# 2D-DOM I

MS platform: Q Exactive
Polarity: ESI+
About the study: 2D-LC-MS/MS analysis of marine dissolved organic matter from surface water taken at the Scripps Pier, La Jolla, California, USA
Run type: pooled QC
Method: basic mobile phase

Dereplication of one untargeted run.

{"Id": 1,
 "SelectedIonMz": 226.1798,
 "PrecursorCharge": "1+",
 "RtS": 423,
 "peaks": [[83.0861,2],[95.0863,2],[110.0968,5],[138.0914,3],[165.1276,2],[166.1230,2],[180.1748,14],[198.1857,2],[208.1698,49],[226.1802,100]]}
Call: Ion C13H24NO2+, likely [M+H]+ of C13H23NO2; structure open.
Fragment ions: 83.0861 C6H11+; 95.0863 C7H11+; 110.0968 C7H12N+; 138.0914 C8H12NO+; 180.1748 C12H22N+; 198.1857 C12H24NO+; 208.1698 C13H22NO+; 226.1802 C13H24NO2+ precursor

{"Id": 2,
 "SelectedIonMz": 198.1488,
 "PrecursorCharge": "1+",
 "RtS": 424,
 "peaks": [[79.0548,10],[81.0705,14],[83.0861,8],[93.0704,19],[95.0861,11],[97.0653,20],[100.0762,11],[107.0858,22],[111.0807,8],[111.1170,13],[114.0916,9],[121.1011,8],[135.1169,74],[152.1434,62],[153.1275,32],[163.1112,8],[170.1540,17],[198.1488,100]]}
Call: Ion formula C11H20NO2+; adduct and structure open.
Fragment ions: 79.0548 C6H7+; 81.0705 C6H9+; 83.0861 C6H11+; 93.0704 C7H9+; 95.0861 C7H11+; 97.0653 C6H9O+; 100.0762 C5H10NO+; 107.0858 C8H11+; 111.0807 C7H11O+; 111.1170 C8H15+; 114.0916 C6H12NO+; 121.1011 C9H13+; 135.1169 C10H15+; 152.1434 C10H18N+; 153.1275 C10H17O+; 170.1540 C10H20NO+; 198.1488 C11H20NO2+ precursor

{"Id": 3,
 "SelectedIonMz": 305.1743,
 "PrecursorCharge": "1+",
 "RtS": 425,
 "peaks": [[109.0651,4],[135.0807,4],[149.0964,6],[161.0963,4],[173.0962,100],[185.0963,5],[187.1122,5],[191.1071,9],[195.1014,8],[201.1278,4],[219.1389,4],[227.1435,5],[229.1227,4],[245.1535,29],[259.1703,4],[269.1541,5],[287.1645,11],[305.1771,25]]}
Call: Ion formula C18H25O4+; adduct and structure open.
Fragment ions: 109.0651 C7H9O+; 135.0807 C9H11O+; 149.0964 C10H13O+; 173.0962 C12H13O+; 185.0963 C13H13O+; 187.1122 C13H15O+; 191.1071 C12H15O2+; 195.1014 C11H15O3+; 201.1278 C14H17O+; 227.1435 C16H19O+; 229.1227 C15H17O2+; 245.1535 C16H21O2+; 269.1541 C18H21O2+; 287.1645 C18H23O3+; 305.1771 C18H25O4+ precursor

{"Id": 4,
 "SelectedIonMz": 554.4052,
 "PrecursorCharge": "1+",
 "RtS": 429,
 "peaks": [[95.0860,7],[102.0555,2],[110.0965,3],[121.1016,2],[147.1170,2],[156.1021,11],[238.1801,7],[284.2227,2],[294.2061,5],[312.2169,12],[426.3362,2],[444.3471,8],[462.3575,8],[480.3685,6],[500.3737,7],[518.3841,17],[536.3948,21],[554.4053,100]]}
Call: Ion formula C31H56NO7+; adduct and structure open.
Fragment ions: 95.0860 C7H11+; 102.0555 C4H8NO2+; 110.0965 C7H12N+; 121.1016 C9H13+; 147.1170 C11H15+; 156.1021 C8H14NO2+; 238.1801 C14H24NO2+; 284.2227 C16H30NO3+; 294.2061 C17H28NO3+; 312.2169 C17H30NO4+; 444.3471 C28H46NO3+; 462.3575 C28H48NO4+; 480.3685 C28H50NO5+; 500.3737 C31H50NO4+; 518.3841 C31H52NO5+; 536.3948 C31H54NO6+; 554.4053 C31H56NO7+ precursor

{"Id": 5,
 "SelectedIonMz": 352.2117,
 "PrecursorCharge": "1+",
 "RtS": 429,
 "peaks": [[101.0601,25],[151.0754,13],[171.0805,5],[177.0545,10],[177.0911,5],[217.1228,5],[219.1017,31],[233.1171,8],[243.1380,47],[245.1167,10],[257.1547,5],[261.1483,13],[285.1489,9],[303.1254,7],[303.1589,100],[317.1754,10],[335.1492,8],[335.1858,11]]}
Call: Ion formula C19H30NO5+; adduct and structure open.
Fragment ions: 101.0601 C5H9O2+; 151.0754 C9H11O2+; 171.0805 C12H11O+; 177.0545 C10H9O3+; 177.0911 C11H13O2+; 217.1228 C14H17O2+; 219.1017 C13H15O3+; 233.1171 C14H17O3+; 243.1380 C16H19O2+; 257.1547 C17H21O2+; 261.1483 C16H21O3+; 285.1489 C18H21O3+; 303.1589 C18H23O4+; 317.1754 C19H25O4+; 335.1858 C19H27O5+

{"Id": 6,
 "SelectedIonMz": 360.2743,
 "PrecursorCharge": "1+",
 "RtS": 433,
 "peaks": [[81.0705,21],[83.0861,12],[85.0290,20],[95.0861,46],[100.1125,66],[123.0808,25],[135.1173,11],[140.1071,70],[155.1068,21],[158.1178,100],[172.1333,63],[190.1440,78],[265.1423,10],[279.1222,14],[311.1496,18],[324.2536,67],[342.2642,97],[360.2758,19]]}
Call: Ion C19H38NO5+, likely [M+H]+ of C19H37NO5; structure open.
Fragment ions: 81.0705 C6H9+; 83.0861 C6H11+; 85.0290 C4H5O2+; 95.0861 C7H11+; 100.1125 C6H14N+; 123.0808 C8H11O+; 135.1173 C10H15+; 140.1071 C8H14NO+; 155.1068 C9H15O2+; 158.1178 C8H16NO2+; 172.1333 C9H18NO2+; 190.1440 C9H20NO3+; 324.2536 C19H34NO3+; 342.2642 C19H36NO4+; 360.2758 C19H38NO5+ precursor

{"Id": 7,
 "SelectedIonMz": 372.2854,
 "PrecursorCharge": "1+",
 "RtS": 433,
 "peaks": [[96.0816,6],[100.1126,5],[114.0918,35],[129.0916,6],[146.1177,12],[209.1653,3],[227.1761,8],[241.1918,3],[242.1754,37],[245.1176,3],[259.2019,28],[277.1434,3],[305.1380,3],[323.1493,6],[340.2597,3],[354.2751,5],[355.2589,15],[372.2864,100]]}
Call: Ion C19H38N3O4+, likely [M+H]+ of C19H37N3O4; structure open.
Candidates for C19H37N3O4 [M+H]+, with the chance of each: COC(=O)CCCCCNC(=O)CCCCCNC(=O)CCCCCN (in silico) 17%; other 83%
Fragment ions: 96.0816 C6H10N+; 100.1126 C6H14N+; 114.0918 C6H12NO+; 129.0916 C7H13O2+; 146.1177 C7H16NO2+; 209.1653 C12H21N2O+; 227.1761 C12H23N2O2+; 241.1918 C13H25N2O2+; 242.1754 C13H24NO3+; 259.2019 C13H27N2O3+; 340.2597 C18H34N3O3+; 354.2751 C19H36N3O3+; 355.2589 C19H35N2O4+; 372.2864 C19H38N3O4+ precursor

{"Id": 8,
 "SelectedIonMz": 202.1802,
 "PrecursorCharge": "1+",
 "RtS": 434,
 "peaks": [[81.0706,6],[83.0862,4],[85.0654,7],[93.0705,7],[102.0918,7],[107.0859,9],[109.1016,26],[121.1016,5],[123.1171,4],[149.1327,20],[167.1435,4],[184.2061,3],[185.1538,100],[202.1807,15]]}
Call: Ion formula C11H24NO2+; adduct and structure open.
Fragment ions: 81.0706 C6H9+; 85.0654 C5H9O+; 93.0705 C7H9+; 107.0859 C8H11+; 109.1016 C8H13+; 121.1016 C9H13+; 123.1171 C9H15+; 149.1327 C11H17+; 185.1538 C11H21O2+; 202.1807 C11H24NO2+ precursor

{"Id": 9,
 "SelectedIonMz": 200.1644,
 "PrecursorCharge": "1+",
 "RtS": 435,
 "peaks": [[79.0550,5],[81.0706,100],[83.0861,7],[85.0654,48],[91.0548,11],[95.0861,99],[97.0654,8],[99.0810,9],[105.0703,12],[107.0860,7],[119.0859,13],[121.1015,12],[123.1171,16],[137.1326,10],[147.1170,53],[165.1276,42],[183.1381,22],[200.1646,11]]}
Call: Ion formula C11H22NO2+; adduct and structure open.
Fragment ions: 79.0550 C6H7+; 81.0706 C6H9+; 83.0861 C6H11+; 85.0654 C5H9O+; 91.0548 C7H7+; 95.0861 C7H11+; 97.0654 C6H9O+; 99.0810 C6H11O+; 105.0703 C8H9+; 107.0860 C8H11+; 119.0859 C9H11+; 121.1015 C9H13+; 123.1171 C9H15+; 137.1326 C10H17+; 147.1170 C11H15+; 165.1276 C11H17O+; 183.1381 C11H19O2+; 200.1646 C11H22NO2+ precursor

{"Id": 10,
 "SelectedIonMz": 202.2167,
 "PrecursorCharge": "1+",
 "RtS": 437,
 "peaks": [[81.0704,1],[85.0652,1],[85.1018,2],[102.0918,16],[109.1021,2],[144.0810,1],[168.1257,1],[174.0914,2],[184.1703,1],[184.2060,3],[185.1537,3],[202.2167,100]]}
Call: Ion formula C12H28NO+; adduct and structure open.
Fragment ions: 81.0704 C6H9+; 85.0652 C5H9O+; 85.1018 C6H13+; 102.0918 C5H12NO+; 109.1021 C8H13+; 184.2060 C12H26N+; 202.2167 C12H28NO+ precursor

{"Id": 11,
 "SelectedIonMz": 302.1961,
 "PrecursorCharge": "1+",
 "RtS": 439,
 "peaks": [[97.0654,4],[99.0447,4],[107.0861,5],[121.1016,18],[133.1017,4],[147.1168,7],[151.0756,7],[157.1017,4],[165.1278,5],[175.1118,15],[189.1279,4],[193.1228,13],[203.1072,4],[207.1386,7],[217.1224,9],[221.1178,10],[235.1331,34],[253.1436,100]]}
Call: Ion formula C15H28NO5+; adduct and structure open.
Fragment ions: 99.0447 C5H7O2+; 107.0861 C8H11+; 121.1016 C9H13+; 147.1168 C11H15+; 151.0756 C9H11O2+; 165.1278 C11H17O+; 175.1118 C12H15O+; 193.1228 C12H17O2+; 203.1072 C13H15O2+; 207.1386 C13H19O2+; 217.1224 C14H17O2+; 221.1178 C13H17O3+; 235.1331 C14H19O3+; 253.1436 C14H21O4+

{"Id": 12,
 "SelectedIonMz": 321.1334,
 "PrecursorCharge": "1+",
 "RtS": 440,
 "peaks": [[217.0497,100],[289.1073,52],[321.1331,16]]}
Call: Ion C17H21O6+, likely [M+H]+ of C17H20O6; structure open.
Fragment ions: 217.0497 C12H9O4+; 289.1073 C16H17O5+; 321.1331 C17H21O6+ precursor

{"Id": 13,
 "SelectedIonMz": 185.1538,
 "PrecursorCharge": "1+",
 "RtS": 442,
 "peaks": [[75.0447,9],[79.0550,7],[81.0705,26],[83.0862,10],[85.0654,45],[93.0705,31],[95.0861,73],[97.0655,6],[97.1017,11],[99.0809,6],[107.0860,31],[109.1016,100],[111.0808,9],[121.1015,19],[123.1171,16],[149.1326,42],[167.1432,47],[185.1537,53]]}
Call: Ion formula C11H21O2+; adduct and structure open.
Fragment ions: 75.0447 C3H7O2+; 79.0550 C6H7+; 81.0705 C6H9+; 83.0862 C6H11+; 85.0654 C5H9O+; 93.0705 C7H9+; 95.0861 C7H11+; 97.0655 C6H9O+; 97.1017 C7H13+; 99.0809 C6H11O+; 107.0860 C8H11+; 109.1016 C8H13+; 111.0808 C7H11O+; 121.1015 C9H13+; 123.1171 C9H15+; 149.1326 C11H17+; 167.1432 C11H19O+; 185.1537 C11H21O2+ precursor

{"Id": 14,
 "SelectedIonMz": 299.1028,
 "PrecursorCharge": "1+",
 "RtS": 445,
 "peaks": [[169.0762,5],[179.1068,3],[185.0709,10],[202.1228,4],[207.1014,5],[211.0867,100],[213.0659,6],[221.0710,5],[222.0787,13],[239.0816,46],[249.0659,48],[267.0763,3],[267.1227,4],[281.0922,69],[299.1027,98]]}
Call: Ion C16H15N2O4+, likely [M+H]+ of C16H14N2O4; structure open.
Candidates for C16H14N2O4 [M+H]+, with the chance of each: COC(=O)C(O)CC(=O)c1nccc2c1[nH]c1ccccc12 (in silico) 15%; other 85%
Fragment ions: 169.0762 C11H9N2+; 185.0709 C11H9N2O+; 211.0867 C13H11N2O+; 213.0659 C12H9N2O2+; 221.0710 C14H9N2O+; 222.0787 C14H10N2O+•; 239.0816 C14H11N2O2+; 249.0659 C15H9N2O2+; 281.0922 C16H13N2O3+; 299.1027 C16H15N2O4+ precursor

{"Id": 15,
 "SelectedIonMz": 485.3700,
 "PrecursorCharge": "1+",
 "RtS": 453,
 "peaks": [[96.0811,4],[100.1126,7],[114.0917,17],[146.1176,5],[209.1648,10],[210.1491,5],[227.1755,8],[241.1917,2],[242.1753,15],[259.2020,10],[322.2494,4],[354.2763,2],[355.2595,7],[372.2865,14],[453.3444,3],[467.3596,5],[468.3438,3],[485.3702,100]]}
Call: Ion formula C25H49N4O5+; adduct and structure open. Class: Carboxylic acids and derivatives.
Fragment ions: 96.0811 C6H10N+; 100.1126 C6H14N+; 114.0917 C6H12NO+; 146.1176 C7H16NO2+; 209.1648 C12H21N2O+; 210.1491 C12H20NO2+; 227.1755 C12H23N2O2+; 241.1917 C13H25N2O2+; 242.1753 C13H24NO3+; 259.2020 C13H27N2O3+; 322.2494 C18H32N3O2+; 354.2763 C19H36N3O3+; 355.2595 C19H35N2O4+; 372.2865 C19H38N3O4+; 453.3444 C24H45N4O4+; 467.3596 C25H47N4O4+; 468.3438 C25H46N3O5+; 485.3702 C25H49N4O5+ precursor

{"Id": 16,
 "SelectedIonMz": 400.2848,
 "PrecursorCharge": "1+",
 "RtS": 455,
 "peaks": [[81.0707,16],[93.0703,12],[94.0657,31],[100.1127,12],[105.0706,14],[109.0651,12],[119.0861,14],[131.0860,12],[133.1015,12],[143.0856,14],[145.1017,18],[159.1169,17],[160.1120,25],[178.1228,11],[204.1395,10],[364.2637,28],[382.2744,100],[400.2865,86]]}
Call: Ion C25H38NO3+, likely [M+H]+ of C25H37NO3; structure open.
Fragment ions: 81.0707 C6H9+; 93.0703 C7H9+; 94.0657 C6H8N+; 100.1127 C6H14N+; 105.0706 C8H9+; 109.0651 C7H9O+; 119.0861 C9H11+; 131.0860 C10H11+; 133.1015 C10H13+; 143.0856 C11H11+; 145.1017 C11H13+; 159.1169 C12H15+; 160.1120 C11H14N+; 178.1228 C11H16NO+; 204.1395 C13H18NO+; 364.2637 C25H34NO+; 382.2744 C25H36NO2+; 400.2865 C25H38NO3+ precursor

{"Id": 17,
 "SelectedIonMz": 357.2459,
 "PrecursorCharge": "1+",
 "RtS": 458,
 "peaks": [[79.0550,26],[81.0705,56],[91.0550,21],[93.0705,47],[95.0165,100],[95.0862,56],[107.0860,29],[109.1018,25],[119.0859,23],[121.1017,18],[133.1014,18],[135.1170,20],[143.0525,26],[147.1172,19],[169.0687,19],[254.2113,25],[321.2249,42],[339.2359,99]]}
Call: Precursor ion composition C20H37O3S+; no structure assigned.
Fragment ions: 79.0550 C6H7+; 81.0705 C6H9+; 91.0550 C7H7+; 93.0705 C7H9+; 95.0165 C2H7O2S+; 95.0862 C7H11+; 107.0860 C8H11+; 109.1018 C8H13+; 119.0859 C9H11+; 121.1017 C9H13+; 133.1014 C10H13+; 135.1170 C10H15+; 143.0525 C7H11OS+; 147.1172 C11H15+; 169.0687 C9H13OS+; 321.2249 C20H33OS+; 339.2359 C20H35O2S+

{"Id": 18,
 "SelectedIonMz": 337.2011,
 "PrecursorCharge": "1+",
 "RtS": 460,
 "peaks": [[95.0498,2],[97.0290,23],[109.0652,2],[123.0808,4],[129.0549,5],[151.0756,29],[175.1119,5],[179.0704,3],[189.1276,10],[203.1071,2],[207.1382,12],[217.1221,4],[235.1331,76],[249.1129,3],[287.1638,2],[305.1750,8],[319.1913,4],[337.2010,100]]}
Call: Ion C19H29O5+, likely [M+H]+ of C19H28O5; structure open.
Fragment ions: 97.0290 C5H5O2+; 123.0808 C8H11O+; 129.0549 C6H9O3+; 151.0756 C9H11O2+; 175.1119 C12H15O+; 189.1276 C13H17O+; 207.1382 C13H19O2+; 217.1221 C14H17O2+; 235.1331 C14H19O3+; 305.1750 C18H25O4+; 319.1913 C19H27O4+; 337.2010 C19H29O5+ precursor

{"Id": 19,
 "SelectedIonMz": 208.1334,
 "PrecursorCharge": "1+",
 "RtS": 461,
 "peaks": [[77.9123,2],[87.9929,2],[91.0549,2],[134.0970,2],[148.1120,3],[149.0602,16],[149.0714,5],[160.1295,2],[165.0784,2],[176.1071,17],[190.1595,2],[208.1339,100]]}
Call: Ion formula C12H18NO2+; adduct and structure open.
Fragment ions: 91.0549 C7H7+; 134.0970 C9H12N+; 148.1120 C10H14N+; 149.0602 C9H9O2+; 165.0784 C9H11NO2+•; 176.1071 C11H14NO+; 208.1339 C12H18NO2+ precursor

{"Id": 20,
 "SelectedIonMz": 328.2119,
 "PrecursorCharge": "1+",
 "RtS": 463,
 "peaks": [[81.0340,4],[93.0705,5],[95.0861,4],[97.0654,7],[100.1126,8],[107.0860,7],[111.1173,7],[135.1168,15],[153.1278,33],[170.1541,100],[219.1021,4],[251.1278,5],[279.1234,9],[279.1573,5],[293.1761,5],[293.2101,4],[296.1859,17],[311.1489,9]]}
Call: Ion formula C17H30NO5+; adduct and structure open.
Fragment ions: 81.0340 C5H5O+; 93.0705 C7H9+; 95.0861 C7H11+; 97.0654 C6H9O+; 107.0860 C8H11+; 111.1173 C8H15+; 135.1168 C10H15+; 153.1278 C10H17O+; 170.1541 C10H20NO+; 251.1278 C14H19O4+; 293.1761 C17H25O4+; 296.1859 C16H26NO4+
